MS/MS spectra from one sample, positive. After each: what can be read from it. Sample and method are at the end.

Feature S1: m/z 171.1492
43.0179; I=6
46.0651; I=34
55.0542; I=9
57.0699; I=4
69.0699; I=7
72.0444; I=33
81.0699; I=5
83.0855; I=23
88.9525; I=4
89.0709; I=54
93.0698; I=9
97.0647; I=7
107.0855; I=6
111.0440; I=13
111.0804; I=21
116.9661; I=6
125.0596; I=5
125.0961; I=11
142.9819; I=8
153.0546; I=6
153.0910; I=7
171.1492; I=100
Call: Ion C9H19N2O+, likely [M+H]+ of C9H18N2O; structure open. Eluted at 0.1 min.
Candidates for C9H18N2O [M+H]+, with the chance of each: 38% 3-Cyclohexyl-1,1-dimethylurea, CN(C)C(=O)NC1CCCCC1; 62% none of these
Annotated peaks: 43.0179 C2H3O+; 46.0651 C2H8N+; 55.0542 C4H7+; 57.0699 C4H9+; 69.0699 C5H9+; 72.0444 C3H6NO+ (loss of C6H13N); 81.0699 C6H9+ (loss of C3H10N2O); 83.0855 C6H11+ (loss of C3H8N2O); 89.0709 C3H9N2O+ (loss of C6H10); 93.0698 C7H9+ (loss of C2H10N2O); 97.0647 C6H9O+ (loss of C3H10N2); 107.0855 C8H11+ (loss of CH8N2O); 111.0804 C7H11O+ (loss of C2H8N2); 171.1492 precursor

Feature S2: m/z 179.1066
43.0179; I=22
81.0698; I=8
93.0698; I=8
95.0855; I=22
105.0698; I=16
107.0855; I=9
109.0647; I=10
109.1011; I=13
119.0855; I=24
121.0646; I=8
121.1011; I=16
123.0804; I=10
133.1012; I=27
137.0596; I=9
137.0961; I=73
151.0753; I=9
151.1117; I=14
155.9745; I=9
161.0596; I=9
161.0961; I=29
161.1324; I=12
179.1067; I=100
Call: Ion formula C11H15O2+; adduct and structure open. Likely class: Organooxygen compounds. Eluted at 0.2 min.
Annotated peaks: 43.0179 C2H3O+; 81.0698 C6H9+ (loss of C5H6O2); 93.0698 C7H9+ (loss of C4H6O2); 95.0855 C7H11+ (loss of C4H4O2); 105.0698 C8H9+ (loss of C3H6O2); 107.0855 C8H11+ (loss of C3H4O2); 109.0647 C7H9O+ (loss of C4H6O); 109.1011 C8H13+ (loss of C3H2O2); 119.0855 C9H11+ (loss of C2H4O2); 121.0646 C8H9O+ (loss of C3H6O); 133.1012 C10H13+ (loss of CH2O2); 137.0596 C8H9O2+ (loss of C3H6); 151.0753 C9H11O2+ (loss of C2H4); 151.1117 C10H15O+ (loss of CO); 161.0961 C11H13O+ (loss of H2O); 179.1067 precursor

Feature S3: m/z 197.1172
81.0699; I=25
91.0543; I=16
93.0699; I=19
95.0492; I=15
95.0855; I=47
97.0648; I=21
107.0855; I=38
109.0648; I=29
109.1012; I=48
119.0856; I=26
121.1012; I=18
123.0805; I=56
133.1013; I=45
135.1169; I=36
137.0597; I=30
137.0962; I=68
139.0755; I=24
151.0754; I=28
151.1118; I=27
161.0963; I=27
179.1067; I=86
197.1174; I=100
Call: Ion formula C11H17O3+; adduct and structure open. Eluted at 0.2 min.
Annotated peaks: 81.0699 C6H9+; 91.0543 C7H7+; 93.0699 C7H9+; 95.0492 C6H7O+; 95.0855 C7H11+; 97.0648 C6H9O+; 107.0855 C8H11+ (loss of C3H6O3); 109.0648 C7H9O+ (loss of C4H8O2); 109.1012 C8H13+ (loss of C3H4O3); 119.0856 C9H11+ (loss of C2H6O3); 133.1013 C10H13+ (loss of CH2O2 + H2O); 135.1169 C10H15+ (loss of CH2O3); 137.0597 C8H9O2+ (loss of C3H8O); 139.0755 C8H11O2+ (loss of C3H6O); 151.0754 C9H11O2+ (loss of C2H6O); 151.1118 C10H15O+ (loss of CH2O2); 161.0963 C11H13O+ (loss of 2 H2O); 179.1067 C11H15O2+ (loss of H2O); 197.1174 precursor

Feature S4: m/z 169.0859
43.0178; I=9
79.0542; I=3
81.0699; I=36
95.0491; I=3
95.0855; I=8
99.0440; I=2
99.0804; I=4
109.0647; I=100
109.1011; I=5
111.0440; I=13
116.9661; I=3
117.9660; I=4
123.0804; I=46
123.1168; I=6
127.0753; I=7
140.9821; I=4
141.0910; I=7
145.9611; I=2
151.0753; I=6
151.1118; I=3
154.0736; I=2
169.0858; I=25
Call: Ion formula C9H13O3+; adduct and structure open. Eluted at 0.4 min.
Annotated peaks: 43.0178 C2H3O+; 81.0699 C6H9+ (loss of C3H4O3); 95.0855 C7H11+ (loss of C2H2O3); 99.0804 C6H11O+ (loss of C3H2O2); 109.0647 C7H9O+ (loss of C2H4O2); 111.0440 C6H7O2+ (loss of C3H6O); 127.0753 C7H11O2+ (loss of C2H2O); 141.0910 C8H13O2+ (loss of CO); 151.0753 C9H11O2+ (loss of H2O); 169.0858 precursor

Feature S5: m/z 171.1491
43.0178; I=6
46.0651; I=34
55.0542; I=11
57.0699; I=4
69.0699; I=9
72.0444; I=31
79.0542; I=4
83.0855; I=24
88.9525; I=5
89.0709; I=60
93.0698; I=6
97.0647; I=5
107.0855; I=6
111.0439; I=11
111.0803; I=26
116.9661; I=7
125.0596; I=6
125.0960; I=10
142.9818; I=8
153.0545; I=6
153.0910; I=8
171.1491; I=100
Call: Ion C9H19N2O+, likely [M+H]+ of C9H18N2O; structure open. Eluted at 0.6 min.
Candidates for C9H18N2O [M+H]+, with the chance of each: 38% 3-Cyclohexyl-1,1-dimethylurea, CN(C)C(=O)NC1CCCCC1; 62% none of these
Annotated peaks: 43.0178 C2H3O+; 46.0651 C2H8N+; 55.0542 C4H7+; 57.0699 C4H9+; 69.0699 C5H9+; 72.0444 C3H6NO+ (loss of C6H13N); 79.0542 C6H7+ (loss of C3H12N2O); 83.0855 C6H11+ (loss of C3H8N2O); 89.0709 C3H9N2O+ (loss of C6H10); 93.0698 C7H9+ (loss of C2H10N2O); 97.0647 C6H9O+ (loss of C3H10N2); 107.0855 C8H11+ (loss of CH8N2O); 111.0803 C7H11O+ (loss of C2H8N2); 171.1491 precursor

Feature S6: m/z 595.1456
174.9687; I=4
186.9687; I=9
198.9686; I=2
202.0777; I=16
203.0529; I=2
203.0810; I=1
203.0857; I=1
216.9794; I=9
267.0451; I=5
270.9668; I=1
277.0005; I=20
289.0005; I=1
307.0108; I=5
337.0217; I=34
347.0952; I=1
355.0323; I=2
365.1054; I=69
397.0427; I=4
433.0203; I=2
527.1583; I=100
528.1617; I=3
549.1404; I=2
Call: No annotation. Eluted at 0.7 min.

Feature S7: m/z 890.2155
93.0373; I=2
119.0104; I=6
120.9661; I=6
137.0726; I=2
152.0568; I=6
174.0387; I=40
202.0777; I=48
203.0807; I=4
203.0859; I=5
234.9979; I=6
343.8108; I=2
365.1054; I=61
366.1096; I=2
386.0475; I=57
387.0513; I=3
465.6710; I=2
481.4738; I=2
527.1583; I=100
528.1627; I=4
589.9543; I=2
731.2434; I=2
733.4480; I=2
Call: No annotation. Eluted at 0.8 min.

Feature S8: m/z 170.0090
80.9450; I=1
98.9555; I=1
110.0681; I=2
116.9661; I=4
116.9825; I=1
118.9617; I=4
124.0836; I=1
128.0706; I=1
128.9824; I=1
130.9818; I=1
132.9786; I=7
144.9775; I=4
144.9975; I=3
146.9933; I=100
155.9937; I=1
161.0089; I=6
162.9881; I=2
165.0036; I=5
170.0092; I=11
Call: Unassigned. Eluted at 0.9 min.

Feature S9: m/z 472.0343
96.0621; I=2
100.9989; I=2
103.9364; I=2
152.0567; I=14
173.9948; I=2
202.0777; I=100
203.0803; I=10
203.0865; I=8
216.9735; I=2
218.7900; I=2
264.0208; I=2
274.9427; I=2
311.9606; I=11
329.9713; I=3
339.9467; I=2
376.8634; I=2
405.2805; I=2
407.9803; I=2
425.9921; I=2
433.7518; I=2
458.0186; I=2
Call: Unassigned. Eluted at 1.1 min.

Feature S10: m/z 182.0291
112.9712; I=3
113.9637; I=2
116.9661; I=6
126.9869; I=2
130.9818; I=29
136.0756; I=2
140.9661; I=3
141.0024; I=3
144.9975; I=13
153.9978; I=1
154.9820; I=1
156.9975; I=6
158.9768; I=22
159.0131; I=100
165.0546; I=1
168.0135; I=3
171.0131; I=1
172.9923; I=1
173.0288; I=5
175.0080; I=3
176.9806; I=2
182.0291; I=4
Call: Not annotated. Eluted at 1.1 min.

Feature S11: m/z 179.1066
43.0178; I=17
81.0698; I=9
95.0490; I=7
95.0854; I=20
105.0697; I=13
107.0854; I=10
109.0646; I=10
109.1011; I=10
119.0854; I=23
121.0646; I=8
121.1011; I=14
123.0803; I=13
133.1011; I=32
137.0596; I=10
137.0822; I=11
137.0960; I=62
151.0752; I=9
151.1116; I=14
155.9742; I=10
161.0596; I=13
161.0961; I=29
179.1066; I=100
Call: Ion C11H15O2+, likely [M+H]+ of C11H14O2; structure open. Likely class: Organooxygen compounds. Eluted at 1.3 min.
Candidates for C11H14O2 [M+H]+, with the chance of each: 16% 3-acetyl-2,4,4-trimethylcyclohexa-2,5-dien-1-one, CC(=O)C1=C(C)C(=O)C=CC1(C)C; 10% 2,6-dimethyl-6-(2-oxopropyl)cyclohexa-2,4-dien-1-one, CC(=O)CC1(C)C=CC=C(C)C1=O; 7% 5-acetyl-4,6,6-trimethylcyclohexa-2,4-dien-1-one, CC(=O)C1=C(C)C=CC(=O)C1(C)C; 67% none of these
Annotated peaks: 43.0178 C2H3O+; 81.0698 C6H9+ (loss of C5H6O2); 95.0490 C6H7O+ (loss of C5H8O); 95.0854 C7H11+ (loss of C4H4O2); 105.0697 C8H9+ (loss of C3H6O2); 107.0854 C8H11+ (loss of C3H4O2); 109.0646 C7H9O+ (loss of C4H6O); 109.1011 C8H13+ (loss of C3H2O2); 119.0854 C9H11+ (loss of C2H4O2); 121.0646 C8H9O+ (loss of C3H6O); 133.1011 C10H13+ (loss of CH2O2); 137.0596 C8H9O2+ (loss of C3H6); 151.0752 C9H11O2+ (loss of C2H4); 151.1116 C10H15O+ (loss of CO); 161.0961 C11H13O+ (loss of H2O); 179.1066 precursor

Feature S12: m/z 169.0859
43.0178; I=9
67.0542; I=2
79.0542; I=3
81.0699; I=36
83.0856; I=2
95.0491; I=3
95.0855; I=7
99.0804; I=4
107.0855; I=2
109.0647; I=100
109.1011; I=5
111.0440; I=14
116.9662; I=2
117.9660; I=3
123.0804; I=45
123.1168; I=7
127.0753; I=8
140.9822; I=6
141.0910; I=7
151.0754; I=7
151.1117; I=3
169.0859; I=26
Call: Ion C9H13O3+, likely [M+H]+ of C9H12O3; structure open. Eluted at 1.7 min.
Candidates for C9H12O3 [M+H]+, with the chance of each: 27% 3-methyl-2-(3-oxobutyl)-2H-furan-5-one, CC(=O)CCC1OC(=O)C=C1C; 14% 3,5-dimethyl-5-(2-oxopropyl)furan-2-one, CC(=O)CC1(C)C=C(C)C(=O)O1; 5% CC(=O)CCC1=C(C)COC1=O (in silico); 54% none of these
Annotated peaks: 43.0178 C2H3O+; 81.0699 C6H9+ (loss of C3H4O3); 95.0855 C7H11+ (loss of C2H2O3); 109.0647 C7H9O+ (loss of C2H4O2); 111.0440 C6H7O2+ (loss of C3H6O); 127.0753 C7H11O2+ (loss of C2H2O); 141.0910 C8H13O2+ (loss of CO); 151.0754 C9H11O2+ (loss of H2O); 169.0859 precursor

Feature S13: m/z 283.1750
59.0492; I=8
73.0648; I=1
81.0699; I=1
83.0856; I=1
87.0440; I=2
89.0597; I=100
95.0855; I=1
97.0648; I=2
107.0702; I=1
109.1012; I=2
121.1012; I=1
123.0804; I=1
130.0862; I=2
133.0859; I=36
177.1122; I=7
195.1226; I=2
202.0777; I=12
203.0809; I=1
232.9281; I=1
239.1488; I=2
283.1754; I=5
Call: [M+H]+, C12H26O7, OCCOCCOCCOCCOCCOCCO, Hexaethylene glycol [level 2]. Eluted at 2.6 min.
Annotated peaks: 87.0440 C4H7O2+; 89.0597 C4H9O2+ (*CCOCCO); 133.0859 C6H13O3+ (*CCOCCOCCO); 177.1122 C8H17O4+ (*CCOCCOCCOCCO); 195.1226 C8H19O5+ (*OCCOCCOCCOCCO); 239.1488 C10H23O6+ (loss of C2H4O); 283.1754 precursor

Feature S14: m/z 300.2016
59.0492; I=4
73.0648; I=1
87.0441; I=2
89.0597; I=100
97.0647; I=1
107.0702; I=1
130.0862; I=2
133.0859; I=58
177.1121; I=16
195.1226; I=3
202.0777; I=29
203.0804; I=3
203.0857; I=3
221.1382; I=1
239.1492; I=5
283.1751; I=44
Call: Best structure, with high confidence: Hexaethylene glycol, OCCOCCOCCOCCOCCOCCO (C12H26O7, [M+NH4]+). Likely class: Organooxygen compounds. Eluted at 2.7 min.
Candidates for C12H26O7 [M+NH4]+, with the chance of each: 93% Hexaethylene glycol, OCCOCCOCCOCCOCCOCCO; 7% none of these
Annotated peaks: 59.0492 C3H7O+; 89.0597 C4H9O2+ (*CCOCCO); 133.0859 C6H13O3+ (*CCOCCOCCO); 239.1492 C10H23O6+ (*OCCOCCOCCOCCOCCO); 283.1751 C12H27O7+ (loss of NH3)

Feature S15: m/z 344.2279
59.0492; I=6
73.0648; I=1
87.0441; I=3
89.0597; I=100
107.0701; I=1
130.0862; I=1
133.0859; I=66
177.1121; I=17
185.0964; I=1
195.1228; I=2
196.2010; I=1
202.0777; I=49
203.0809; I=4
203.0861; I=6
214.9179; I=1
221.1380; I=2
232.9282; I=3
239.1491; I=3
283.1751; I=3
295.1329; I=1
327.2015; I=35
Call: Best structure, with high confidence: heptaethylene glycol, OCCOCCOCCOCCOCCOCCOCCO (C14H30O8, [M+NH4]+). Likely class: Organooxygen compounds. Eluted at 3.0 min.
Candidates for C14H30O8 [M+NH4]+, with the chance of each: 93% heptaethylene glycol, OCCOCCOCCOCCOCCOCCOCCO; 7% none of these
Annotated peaks: 59.0492 C3H7O+; 89.0597 C4H9O2+ (*CCOCCO); 133.0859 C6H13O3+ (*CCOCCOCCO); 177.1121 C8H17O4+ (*CCOCCOCCOCCO); 327.2015 C14H31O8+ (loss of NH3)

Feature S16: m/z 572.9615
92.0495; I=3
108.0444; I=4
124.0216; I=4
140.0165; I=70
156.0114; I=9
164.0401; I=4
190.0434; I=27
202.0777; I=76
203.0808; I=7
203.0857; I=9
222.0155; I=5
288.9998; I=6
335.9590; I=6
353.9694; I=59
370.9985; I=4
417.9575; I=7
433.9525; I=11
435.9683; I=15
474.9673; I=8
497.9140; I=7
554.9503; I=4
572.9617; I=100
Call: No confident match or formula. Eluted at 3.1 min.

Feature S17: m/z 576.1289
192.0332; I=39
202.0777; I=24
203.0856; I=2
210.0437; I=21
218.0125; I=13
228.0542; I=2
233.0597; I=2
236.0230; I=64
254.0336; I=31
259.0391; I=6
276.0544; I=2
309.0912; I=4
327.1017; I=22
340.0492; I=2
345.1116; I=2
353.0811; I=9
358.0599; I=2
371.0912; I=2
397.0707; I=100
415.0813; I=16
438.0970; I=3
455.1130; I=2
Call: Unassigned. Eluted at 3.2 min.

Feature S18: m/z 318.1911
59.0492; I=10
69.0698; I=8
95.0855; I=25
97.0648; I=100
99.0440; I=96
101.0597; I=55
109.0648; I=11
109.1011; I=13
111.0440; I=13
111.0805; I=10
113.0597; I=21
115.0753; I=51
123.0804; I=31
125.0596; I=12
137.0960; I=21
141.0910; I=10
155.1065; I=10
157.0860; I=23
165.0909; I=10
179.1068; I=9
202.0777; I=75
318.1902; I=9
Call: Ion formula C15H28NO6+; adduct and structure open. This ion alone may not settle the call. Eluted at 5.8 min.
Annotated peaks: 59.0492 C3H7O+; 69.0698 C5H9+; 95.0855 C7H11+; 97.0648 C6H9O+; 99.0440 C5H7O2+; 101.0597 C5H9O2+; 109.0648 C7H9O+; 109.1011 C8H13+; 111.0440 C6H7O2+; 111.0805 C7H11O+; 113.0597 C6H9O2+; 115.0753 C6H11O2+; 125.0596 C7H9O2+; 141.0910 C8H13O2+; 155.1065 C9H15O2+; 157.0860 C8H13O3+; 165.0909 C10H13O2+; 318.1902 precursor

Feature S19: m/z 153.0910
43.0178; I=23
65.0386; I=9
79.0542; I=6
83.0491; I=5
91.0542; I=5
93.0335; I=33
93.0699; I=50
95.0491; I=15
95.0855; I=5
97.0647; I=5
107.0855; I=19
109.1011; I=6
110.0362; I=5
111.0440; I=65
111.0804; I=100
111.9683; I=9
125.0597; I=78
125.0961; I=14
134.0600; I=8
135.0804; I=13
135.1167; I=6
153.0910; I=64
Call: Ion formula C9H13O2+; adduct and structure open. Eluted at 6.1 min.
Annotated peaks: 43.0178 C2H3O+; 65.0386 C5H5+ (loss of C4H8O2); 79.0542 C6H7+ (loss of C3H6O2); 83.0491 C5H7O+ (loss of C4H6O); 91.0542 C7H7+ (loss of C2H6O2); 93.0335 C6H5O+ (loss of C3H8O); 93.0699 C7H9+ (loss of C2H4O2); 95.0491 C6H7O+ (loss of C3H6O); 95.0855 C7H11+ (loss of C2H2O2); 97.0647 C6H9O+ (loss of C3H4O); 107.0855 C8H11+ (loss of CH2O2); 109.1011 C8H13+ (loss of CO2); 111.0440 C6H7O2+ (loss of C3H6); 111.0804 C7H11O+ (loss of C2H2O); 125.0597 C7H9O2+ (loss of C2H4); 135.0804 C9H11O+ (loss of H2O); 153.0910 precursor

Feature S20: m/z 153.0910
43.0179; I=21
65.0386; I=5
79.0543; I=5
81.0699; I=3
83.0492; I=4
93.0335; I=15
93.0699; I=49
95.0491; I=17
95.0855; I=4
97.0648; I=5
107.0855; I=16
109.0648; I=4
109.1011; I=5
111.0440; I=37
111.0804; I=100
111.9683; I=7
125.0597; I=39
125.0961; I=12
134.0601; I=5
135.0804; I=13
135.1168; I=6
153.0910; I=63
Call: Ion formula C9H13O2+; adduct and structure open. Eluted at 6.6 min.
Annotated peaks: 43.0179 C2H3O+; 65.0386 C5H5+ (loss of C4H8O2); 79.0543 C6H7+ (loss of C3H6O2); 83.0492 C5H7O+ (loss of C4H6O); 93.0335 C6H5O+ (loss of C3H8O); 93.0699 C7H9+ (loss of C2H4O2); 95.0491 C6H7O+ (loss of C3H6O); 97.0648 C6H9O+ (loss of C3H4O); 107.0855 C8H11+ (loss of CH2O2); 109.1011 C8H13+ (loss of CO2); 111.0440 C6H7O2+ (loss of C3H6); 111.0804 C7H11O+ (loss of C2H2O); 125.0597 C7H9O2+ (loss of C2H4); 135.0804 C9H11O+ (loss of H2O); 153.0910 precursor

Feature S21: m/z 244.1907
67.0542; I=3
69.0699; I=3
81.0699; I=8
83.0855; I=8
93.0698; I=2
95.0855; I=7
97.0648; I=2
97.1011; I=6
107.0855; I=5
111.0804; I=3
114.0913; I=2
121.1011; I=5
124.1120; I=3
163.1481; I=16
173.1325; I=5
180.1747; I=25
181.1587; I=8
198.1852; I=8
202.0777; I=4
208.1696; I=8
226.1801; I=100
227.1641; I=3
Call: Ion C13H26NO3+, likely [M+H]+ of C13H25NO3; structure open. Likely class: Fatty Acyls. Eluted at 6.8 min.
Candidates for C13H25NO3 [M+H]+, with the chance of each: 21% 13-amino-13-oxotridecanoic acid, NC(=O)CCCCCCCCCCCC(=O)O (in silico); 79% none of these
Annotated peaks: 81.0699 C6H9+; 83.0855 C6H11+; 95.0855 C7H11+; 97.1011 C7H13+; 107.0855 C8H11+; 163.1481 C12H19+ (loss of CH7NO3); 173.1325 C13H17+ (loss of H9NO3); 180.1747 C12H22N+ (loss of CH2O2 + H2O); 181.1587 C12H21O+ (loss of CH5NO2); 198.1852 C12H24NO+ (loss of CH2O2); 208.1696 C13H22NO+ (loss of 2 H2O); 226.1801 C13H24NO2+ (loss of H2O)

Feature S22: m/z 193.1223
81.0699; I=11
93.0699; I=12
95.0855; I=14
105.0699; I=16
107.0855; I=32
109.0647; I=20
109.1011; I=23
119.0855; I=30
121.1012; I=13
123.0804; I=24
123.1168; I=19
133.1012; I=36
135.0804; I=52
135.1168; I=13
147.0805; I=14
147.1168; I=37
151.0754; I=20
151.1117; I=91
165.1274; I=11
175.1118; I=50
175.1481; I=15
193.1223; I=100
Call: Ion formula C12H17O2+; adduct and structure open. Eluted at 7.4 min.
Annotated peaks: 81.0699 C6H9+; 93.0699 C7H9+; 95.0855 C7H11+ (loss of C5H6O2); 105.0699 C8H9+ (loss of C4H8O2); 107.0855 C8H11+ (loss of C4H6O2); 109.0647 C7H9O+ (loss of C5H8O); 109.1011 C8H13+ (loss of C4H4O2); 119.0855 C9H11+ (loss of C3H6O2); 133.1012 C10H13+ (loss of C2H4O2); 135.0804 C9H11O+ (loss of C3H6O); 135.1168 C10H15+ (loss of C2H2O2); 147.0805 C10H11O+ (loss of C2H6O); 147.1168 C11H15+ (loss of CH2O2); 151.0754 C9H11O2+ (loss of C3H6); 151.1117 C10H15O+ (loss of C2H2O); 165.1274 C11H17O+ (loss of CO); 175.1118 C12H15O+ (loss of H2O); 193.1223 precursor

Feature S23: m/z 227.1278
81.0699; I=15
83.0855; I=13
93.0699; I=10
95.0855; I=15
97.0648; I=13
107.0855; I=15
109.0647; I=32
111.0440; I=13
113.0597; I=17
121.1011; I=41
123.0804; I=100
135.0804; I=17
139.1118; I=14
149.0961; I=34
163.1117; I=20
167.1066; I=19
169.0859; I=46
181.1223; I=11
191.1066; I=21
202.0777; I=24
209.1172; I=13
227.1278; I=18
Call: Ion C12H19O4+, likely [M+H]+ of C12H18O4; structure open. Eluted at 7.5 min.
Annotated peaks: 81.0699 C6H9+; 83.0855 C6H11+; 93.0699 C7H9+; 95.0855 C7H11+; 97.0648 C6H9O+; 107.0855 C8H11+; 109.0647 C7H9O+; 111.0440 C6H7O2+; 113.0597 C6H9O2+; 135.0804 C9H11O+ (loss of C3H8O3); 139.1118 C9H15O+ (loss of C3H4O3); 149.0961 C10H13O+ (loss of C2H6O3); 163.1117 C11H15O+ (loss of CH2O2 + H2O); 167.1066 C10H15O2+ (loss of C2H4O2); 169.0859 C9H13O3+ (loss of C3H6O); 181.1223 C11H17O2+ (loss of CH2O2); 191.1066 C12H15O2+ (loss of 2 H2O); 209.1172 C12H17O3+ (loss of H2O); 227.1278 precursor

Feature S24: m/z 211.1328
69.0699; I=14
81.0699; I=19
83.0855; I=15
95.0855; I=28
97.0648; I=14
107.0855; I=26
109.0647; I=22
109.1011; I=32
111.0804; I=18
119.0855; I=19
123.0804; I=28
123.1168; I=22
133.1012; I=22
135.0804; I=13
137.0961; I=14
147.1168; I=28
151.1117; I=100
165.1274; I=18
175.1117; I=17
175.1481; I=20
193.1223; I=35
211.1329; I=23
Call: Ion C12H19O3+, likely [M+H]+ of C12H18O3; structure open. Eluted at 7.5 min.
Annotated peaks: 69.0699 C5H9+; 81.0699 C6H9+; 83.0855 C6H11+; 95.0855 C7H11+; 97.0648 C6H9O+; 107.0855 C8H11+; 109.0647 C7H9O+; 109.1011 C8H13+; 111.0804 C7H11O+; 119.0855 C9H11+ (loss of C3H8O3); 133.1012 C10H13+ (loss of C2H6O3); 135.0804 C9H11O+ (loss of C3H8O2); 147.1168 C11H15+ (loss of CH2O2 + H2O); 151.1117 C10H15O+ (loss of C2H4O2); 165.1274 C11H17O+ (loss of CH2O2); 175.1117 C12H15O+ (loss of 2 H2O); 193.1223 C12H17O2+ (loss of H2O); 211.1329 precursor

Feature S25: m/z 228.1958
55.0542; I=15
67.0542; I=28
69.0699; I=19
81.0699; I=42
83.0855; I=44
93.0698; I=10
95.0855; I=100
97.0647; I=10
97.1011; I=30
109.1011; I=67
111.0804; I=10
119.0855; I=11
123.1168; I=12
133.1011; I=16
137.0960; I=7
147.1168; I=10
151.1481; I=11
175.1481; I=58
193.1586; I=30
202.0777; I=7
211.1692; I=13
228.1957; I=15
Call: Ion formula C13H26NO2+; adduct and structure open. Eluted at 7.7 min.
Annotated peaks: 55.0542 C4H7+; 67.0542 C5H7+; 69.0699 C5H9+; 81.0699 C6H9+; 83.0855 C6H11+; 93.0698 C7H9+; 95.0855 C7H11+; 97.0647 C6H9O+; 97.1011 C7H13+; 109.1011 C8H13+; 111.0804 C7H11O+; 119.0855 C9H11+; 133.1011 C10H13+ (loss of C3H13NO2); 147.1168 C11H15+ (loss of C2H11NO2); 151.1481 C11H19+ (loss of C2H7NO2); 175.1481 C13H19+ (loss of 2 H2O + NH3); 193.1586 C13H21O+ (loss of H2O + NH3); 211.1692 C13H23O2+ (loss of NH3); 228.1957 precursor

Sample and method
Sample: method: laboratory 19; run type: pooled QC
Project: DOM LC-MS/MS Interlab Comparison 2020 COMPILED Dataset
